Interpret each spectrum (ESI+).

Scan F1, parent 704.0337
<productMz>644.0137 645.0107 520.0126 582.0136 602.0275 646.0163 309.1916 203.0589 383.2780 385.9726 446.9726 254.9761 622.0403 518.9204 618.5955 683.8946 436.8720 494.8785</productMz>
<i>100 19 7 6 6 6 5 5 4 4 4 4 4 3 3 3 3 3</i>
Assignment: C18H21F3N3O21S+ fits the precursor and fragments; [M+H]+ of C18H20F3N3O21S. Structure not assigned. Elutes at 0.5 min.
Fragment ions: 644.0137 C16H17F3N3O19S+ loss of C2H4O2; 645.0107 C17H18F3NO20S+•

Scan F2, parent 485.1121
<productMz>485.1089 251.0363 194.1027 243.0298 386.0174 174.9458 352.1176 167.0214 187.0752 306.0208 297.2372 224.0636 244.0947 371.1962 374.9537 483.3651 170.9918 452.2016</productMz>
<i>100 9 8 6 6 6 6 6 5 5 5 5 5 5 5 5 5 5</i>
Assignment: Ion formula C23H21F3N2NaO3S+; adduct and structure open. Another ion of the same compound would help confirm this. Estimated probability 0.92. Elutes at 6.8 min.
Fragment ions: 170.9918 C4H5F2O3S+; 243.0298 C8H10F3O3S+; 386.0174 C18H10F3NaO3S+•; 485.1089 C23H21F3N2NaO3S+ (precursor)

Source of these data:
Run details: blank or medium control
